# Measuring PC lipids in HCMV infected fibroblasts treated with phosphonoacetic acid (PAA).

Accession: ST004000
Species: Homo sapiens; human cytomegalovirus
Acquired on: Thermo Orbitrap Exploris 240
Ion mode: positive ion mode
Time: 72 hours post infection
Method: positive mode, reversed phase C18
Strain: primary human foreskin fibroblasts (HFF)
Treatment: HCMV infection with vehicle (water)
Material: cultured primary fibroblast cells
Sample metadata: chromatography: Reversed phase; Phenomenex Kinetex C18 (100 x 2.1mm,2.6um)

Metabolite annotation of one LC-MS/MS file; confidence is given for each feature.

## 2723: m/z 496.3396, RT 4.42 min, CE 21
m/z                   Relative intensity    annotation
184.073               100                   C5H15NO4P+
496.340               64                    precursor
Assignment: Lipid: LPC 16:0 (C24H50NO7P, [M+H]+).

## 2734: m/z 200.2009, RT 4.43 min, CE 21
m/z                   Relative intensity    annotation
74.096                2                     C4H12N+ (loss of C8H14O)
140.143               31                    C9H18N+ (loss of C3H8O)
200.201               100                   precursor
Assignment: Composition C12H26NO+; not identified further. Estimated probability 1.00.

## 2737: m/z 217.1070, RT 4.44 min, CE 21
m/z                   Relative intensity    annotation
80.948                8
89.113                5
93.086                6
155.070               26                    C8H11O3+ (loss of C2H6O2)
173.081               16                    C8H13O4+ (loss of C2H4O)
185.173               5
199.097               5                     C10H15O4+ (loss of H2O)
217.108               100                   precursor
Assignment: Composition C10H17O5+; not identified further. May be an in-source fragment. Estimated probability 0.98.

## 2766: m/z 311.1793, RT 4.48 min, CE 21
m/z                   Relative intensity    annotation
91.054                38                    C7H7+
105.070               100                   C8H9+
138.926               11
167.086               19                    C13H11+ (loss of C11H12)
193.101               14                    C15H13+ (loss of C9H10)
205.101               17                    C16H13+ (loss of C8H10)
207.117               22                    C16H15+ (loss of C8H8)
233.133               18                    C18H17+ (loss of C6H6)
265.881               11
311.181               91                    precursor
Assignment: The ion is best explained as C24H23+.

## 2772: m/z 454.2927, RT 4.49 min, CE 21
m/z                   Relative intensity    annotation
50.021                5
62.060                6                     C2H8NO+
91.033                6
107.107               5
203.085               30
217.106               6
313.274               100                   C19H37O3+ (loss of C2H8NO4P)
436.283               13                    C21H43NO6P+ (loss of H2O)
454.293               73                    precursor
Assignment: [M+H]+ of LPE 16:0, C21H44NO7P (rule-based lipid annotation).

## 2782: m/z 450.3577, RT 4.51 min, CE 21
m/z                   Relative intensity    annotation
60.081                100                   C3H10N+
74.097                4                     C4H12N+
149.023               5                     C8H5O3+
391.284               3
450.358               14                    precursor
Assignment: Composition C27H48NO4+; not identified further. Estimated probability 0.97.

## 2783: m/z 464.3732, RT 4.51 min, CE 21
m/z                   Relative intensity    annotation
74.096                100                   C4H12N+
88.112                7                     C5H14N+
167.034               4
203.085               15
391.284               4
464.372               7                     precursor
Assignment: Best ion formula, uncertain: C28H50NO4+. Estimated probability 0.78.

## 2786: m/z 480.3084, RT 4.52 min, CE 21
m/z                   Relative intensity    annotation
60.081                3
339.289               100                   C21H39O3+ (loss of C2H8NO4P)
340.292               3
480.307               33                    precursor
Assignment: LPE 18:1, C23H46NO7P, [M+H]+; lysophosphatidylethanolamine by its class-specific fragments.

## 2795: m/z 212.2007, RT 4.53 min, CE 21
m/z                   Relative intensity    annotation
65.046                2
72.081                2                     C4H10N+ (loss of C9H16O)
83.085                2                     C6H11+ (loss of C7H15NO)
100.112               2                     C6H14N+ (loss of C7H12O)
103.136               2
112.112               3                     C7H14N+ (loss of C6H12O)
140.143               28                    C9H18N+ (loss of C4H8O)
152.144               3                     C10H18N+ (loss of C3H8O)
154.159               7                     C10H20N+ (loss of C3H6O)
212.201               100                   precursor
Assignment: Composition C13H26NO+; not identified further. Estimated probability 0.99.

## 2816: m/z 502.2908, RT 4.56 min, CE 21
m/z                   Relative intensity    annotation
120.966               7
164.008               28                    C2H8NNaO4P+
202.244               3
264.203               3
270.870               3
339.289               20                    C21H39O3+ (loss of C2H7NNaO4P)
361.273               22
448.198               3
459.248               39                    C21H41NaO7P+ (loss of C2H5N)
502.290               100                   precursor
Assignment: Likely formula C23H46NO7P ([M+Na]+, ion C23H46NNaO7P+). Estimated probability 0.97.

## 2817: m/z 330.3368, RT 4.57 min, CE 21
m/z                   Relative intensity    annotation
74.060                4                     C3H8NO+
80.948                5
224.897               4
312.326               20                    C20H42NO+ (loss of H2O)
330.337               100                   precursor
Assignment: Composition C20H44NO2+; not identified further. Estimated probability 0.99.

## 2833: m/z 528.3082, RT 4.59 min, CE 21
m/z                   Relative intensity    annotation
58.904                7
92.882                6
171.865               7
176.023               6
279.291               6
387.240               6
387.289               100                   C25H39O3+ (loss of C2H8NO4P)
409.985               6
528.307               64                    precursor
Assignment: Lipid: LPE 22:5 (C27H46NO7P, [M+H]+).

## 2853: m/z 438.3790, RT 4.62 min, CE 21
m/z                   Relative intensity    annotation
71.086                19                    C5H11+
85.101                8                     C6H13+
87.962                7
89.060                32
133.086               21
151.097               9                     C6H15O4+
203.085               42
239.149               56                    C10H23O6+ (loss of C13H29N)
421.352               100                   C23H49O6+ (loss of NH3)
438.379               61                    precursor
Assignment: Likely formula C23H48O6 ([M+NH4]+, ion C23H52NO6+). Estimated probability 0.95.
Structure candidates for C23H48O6 [M+NH4]+, most likely first: 2-[2-[2-[2-(2-tridecoxyethoxy)ethoxy]ethoxy]ethoxy]ethanol, CCCCCCCCCCCCCOCCOCCOCCOCCOCCO: 13%; CC(C)CCCCCCCCCCOCCOCCOCCOCCOCCO: 9%; CCCCCCCCCCC(C)COCCOCCOCCOCCOCCO (in silico): 3%; none of these: 75%

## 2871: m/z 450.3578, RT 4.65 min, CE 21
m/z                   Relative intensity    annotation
60.081                100                   C3H10N+
149.023               4                     C8H5O3+
203.086               9
391.284               7                     C24H39O4+ (loss of C3H9N)
450.357               15                    precursor
Assignment: Composition C27H48NO4+; not identified further. Estimated probability 0.97.

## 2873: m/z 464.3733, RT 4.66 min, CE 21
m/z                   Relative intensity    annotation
60.081                3
74.096                100                   C4H12N+
464.373               9                     precursor
Assignment: Best ion formula, uncertain: C28H50NO4+. Estimated probability 0.78.

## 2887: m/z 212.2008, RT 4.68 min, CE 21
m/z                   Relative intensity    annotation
72.081                3                     C4H10N+ (loss of C9H16O)
112.112               4                     C7H14N+ (loss of C6H12O)
127.118               2
140.143               25                    C9H18N+ (loss of C4H8O)
152.144               3                     C10H18N+ (loss of C3H8O)
154.159               5                     C10H20N+ (loss of C3H6O)
177.802               2
212.201               100                   precursor
Assignment: Composition C13H26NO+; not identified further. Estimated probability 0.99.

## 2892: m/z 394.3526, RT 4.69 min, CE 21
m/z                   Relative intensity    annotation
57.070                8                     C4H9+
85.101                8                     C6H13+
89.060                10
133.086               10
195.122               37                    C8H19O5+ (loss of C13H29N)
203.085               48
319.014               9
328.891               9
377.326               100                   C21H45O5+ (loss of NH3)
394.353               36                    precursor
Assignment: Likely formula C21H44O5 ([M+NH4]+, ion C21H48NO5+). Estimated probability 0.95.
Structure candidates for C21H44O5 [M+NH4]+, most likely first: 2-[2-[2-(2-tridecoxyethoxy)ethoxy]ethoxy]ethanol, CCCCCCCCCCCCCOCCOCCOCCOCCO: 21%; none of these: 79%

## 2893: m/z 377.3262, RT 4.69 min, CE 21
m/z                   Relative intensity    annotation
57.070                15                    C4H9+
71.086                21                    C5H11+
85.101                13                    C6H13+
89.060                29
133.086               21
136.977               4
177.112               6
195.123               34                    C8H19O5+ (loss of C13H26)
203.085               16
377.326               100                   precursor
Assignment: Composition C21H45O5+; not identified further. Likely class: Organooxygen compounds. Estimated probability 1.00.

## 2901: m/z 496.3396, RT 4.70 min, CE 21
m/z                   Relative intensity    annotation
104.107               30                    C5H14NO+
184.073               40                    C5H15NO4P+
203.085               1
313.274               1
478.329               8                     C24H49NO6P+ (loss of H2O)
496.339               100                   precursor
Assignment: Level 3: LPC 16:0 | C24H50NO7P | [M+H]+.

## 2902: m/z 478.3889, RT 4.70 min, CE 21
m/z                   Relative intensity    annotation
71.086                6                     C5H11+
88.112                100                   C5H14N+
102.127               4
478.389               7                     precursor
Assignment: Best ion formula, uncertain: C29H52NO4+. Estimated probability 0.74.

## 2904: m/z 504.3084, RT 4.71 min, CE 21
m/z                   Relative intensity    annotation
55.064                4
89.906                4
102.128               26                    C6H16N+
205.196               6                     C15H25+
271.243               10                    C20H31+
332.690               5
363.289               100                   C23H39O3+ (loss of C2H8NO4P)
364.291               7
504.307               62                    precursor
Assignment: [M+H]+ of LPE 20:3, C25H46NO7P (rule-based lipid annotation).

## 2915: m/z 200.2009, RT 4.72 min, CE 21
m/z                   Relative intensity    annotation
74.096                2                     C4H12N+ (loss of C8H14O)
140.143               34                    C9H18N+ (loss of C3H8O)
200.201               100                   precursor
Assignment: Composition C12H26NO+; not identified further. Estimated probability 0.98.

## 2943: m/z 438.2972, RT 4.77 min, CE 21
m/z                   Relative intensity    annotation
62.936                5
89.060                15
107.023               5
133.086               17
239.149               17
266.285               44                    C18H36N+ (loss of C3H9O6P)
284.294               27                    C18H38NO+ (loss of C3H7O5P)
420.288               19                    C21H43NO5P+ (loss of H2O)
421.352               19
438.298               100                   precursor
Assignment: Lipid LPE O-16:1 (C21H44NO6P, [M+H]+); chains and positions are not fixed. Estimated probability 0.94.

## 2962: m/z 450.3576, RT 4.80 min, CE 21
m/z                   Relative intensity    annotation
60.081                100                   C3H10N+
149.024               3
391.284               4                     C24H39O4+ (loss of C3H9N)
450.357               13                    precursor
Assignment: Composition C27H48NO4+; not identified further. Estimated probability 0.97.

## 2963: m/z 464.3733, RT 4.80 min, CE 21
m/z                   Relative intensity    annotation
74.096                100                   C4H12N+
203.085               12
464.373               11                    precursor
Assignment: Best ion formula, uncertain: C28H50NO4+. Estimated probability 0.78.

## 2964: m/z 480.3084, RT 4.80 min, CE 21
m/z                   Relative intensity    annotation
62.060                11                    C2H8NO+
88.112                4                     C5H14N+
155.010               3
339.289               100                   C21H39O3+ (loss of C2H8NO4P)
420.845               3
462.298               13                    C23H45NO6P+ (loss of H2O)
480.308               89                    precursor
Assignment: [M+H]+ of LPE 18:1, C23H46NO7P (rule-based lipid annotation).

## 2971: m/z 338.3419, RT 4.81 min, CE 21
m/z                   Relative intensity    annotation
83.086                2                     C6H11+
95.086                1                     C7H11+
97.101                2                     C7H13+
109.101               2                     C8H13+
205.863               1
256.263               5                     C16H34NO+ (loss of C6H10)
285.818               1
303.305               3                     C22H39+ (loss of H2O + NH3)
321.315               3                     C22H41O+ (loss of NH3)
338.342               100                   precursor
Assignment: Composition C22H44NO+; not identified further. Estimated probability 1.00.

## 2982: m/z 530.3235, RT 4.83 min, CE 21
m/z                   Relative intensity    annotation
81.070                4                     C6H9+
102.128               6                     C6H16N+
105.070               5                     C8H9+
120.966               5
121.918               4
260.977               5
389.305               100                   C25H41O3+ (loss of C2H8NO4P)
487.245               5
504.840               4
530.324               40                    precursor
Assignment: Fragments are those of a lysophosphatidylethanolamine. Mass fits LPE 22:4, C27H48NO7P, as [M+H]+.

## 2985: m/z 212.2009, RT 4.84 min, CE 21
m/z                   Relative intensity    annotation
62.934                2
72.081                3                     C4H10N+ (loss of C9H16O)
100.112               2                     C6H14N+ (loss of C7H12O)
112.112               3                     C7H14N+ (loss of C6H12O)
140.143               21                    C9H18N+ (loss of C4H8O)
152.143               4                     C10H18N+ (loss of C3H8O)
154.159               3                     C10H20N+ (loss of C3H6O)
212.201               100                   precursor
Assignment: Composition C13H26NO+; not identified further. Estimated probability 0.99.

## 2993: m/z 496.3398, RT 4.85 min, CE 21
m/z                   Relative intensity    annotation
89.059                2
104.107               32                    C5H14NO+
133.086               2
184.073               43                    C5H15NO4P+
258.110               1
283.175               2
313.273               1
478.330               8                     C24H49NO6P+ (loss of H2O)
496.340               100                   precursor
Assignment: lysophosphatidylcholine; LPC 16:0; C24H50NO7P; [M+H]+.

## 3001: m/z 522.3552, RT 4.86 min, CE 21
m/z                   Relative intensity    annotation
104.107               29                    C5H14NO+
184.073               57                    C5H15NO4P+
203.085               2
504.345               8                     C26H51NO6P+ (loss of H2O)
522.355               100                   precursor
Assignment: Level 3: LPC 18:1 | C26H52NO7P | [M+H]+.

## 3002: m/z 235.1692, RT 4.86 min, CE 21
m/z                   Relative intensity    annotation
57.070                1                     C4H9+ (loss of C11H14O2)
179.107               2                     C11H15O2+ (loss of C4H8)
185.119               1
217.195               1
235.169               100                   precursor
Assignment: Composition C15H23O2+; not identified further. Estimated probability 0.99.
Structure candidates for C15H22O2 [M+H]+, most likely first: 3,5-Di-tert-butylsalicylaldehyde, CC(C)(C)c1cc(C=O)c(O)c(C(C)(C)C)c1: 14%; 3,5-Ditert-butyl-4-hydroxybenzaldehyde, CC(C)(C)c1cc(C=O)cc(C(C)(C)C)c1O: 7%; none of these: 79%

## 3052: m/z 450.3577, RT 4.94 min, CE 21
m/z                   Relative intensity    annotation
60.081                100                   C3H10N+
391.283               6                     C24H39O4+ (loss of C3H9N)
450.358               12                    precursor
Assignment: Composition C27H48NO4+; not identified further. Estimated probability 0.97.

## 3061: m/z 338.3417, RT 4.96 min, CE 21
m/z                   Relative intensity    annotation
69.070                1                     C5H9+
81.070                1                     C6H9+
97.101                3                     C7H13+
111.117               1                     C8H15+
123.116               1                     C9H15+
163.148               1                     C12H19+ (loss of C10H25NO)
256.263               4                     C16H34NO+ (loss of C6H10)
303.305               4                     C22H39+ (loss of H2O + NH3)
321.315               6                     C22H41O+ (loss of NH3)
338.342               100                   precursor
Assignment: Composition C22H44NO+; not identified further. Estimated probability 1.00.

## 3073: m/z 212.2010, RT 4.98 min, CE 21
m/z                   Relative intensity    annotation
58.065                2                     C3H8N+ (loss of C10H18O)
70.065                2                     C4H8N+ (loss of C9H18O)
72.081                4                     C4H10N+ (loss of C9H16O)
86.096                3                     C5H12N+ (loss of C8H14O)
112.112               2                     C7H14N+ (loss of C6H12O)
140.143               21                    C9H18N+ (loss of C4H8O)
152.143               3                     C10H18N+ (loss of C3H8O)
154.159               4                     C10H20N+ (loss of C3H6O)
180.103               2
212.201               100                   precursor
Assignment: Composition C13H26NO+; not identified further. Estimated probability 0.99.

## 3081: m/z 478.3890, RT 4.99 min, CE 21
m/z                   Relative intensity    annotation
71.086                6                     C5H11+
88.112                100                   C5H14N+
478.390               10                    precursor
Assignment: Best ion formula, uncertain: C29H52NO4+. Estimated probability 0.78.

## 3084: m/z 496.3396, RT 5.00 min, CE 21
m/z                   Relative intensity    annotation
89.060                6
104.107               28                    C5H14NO+
133.086               6
184.073               41                    C5H15NO4P+
203.085               17
283.175               9
394.980               3
425.013               2
478.329               8                     C24H49NO6P+ (loss of H2O)
496.340               100                   precursor
Assignment: Fragments are those of a lysophosphatidylcholine. Mass fits LPC 16:0, C24H50NO7P, as [M+H]+. Branching and the place of the chain on the backbone are not determined.

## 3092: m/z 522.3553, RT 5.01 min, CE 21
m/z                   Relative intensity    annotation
102.127               3
104.107               22                    C5H14NO+
105.070               2
184.073               71                    C5H15NO4P+
240.750               2
283.960               2
427.104               2
438.146               2
504.345               6                     C26H51NO6P+ (loss of H2O)
522.355               100                   precursor
Assignment: Fragments are those of a lysophosphatidylcholine. Mass fits LPC 18:1, C26H52NO7P, as [M+H]+.
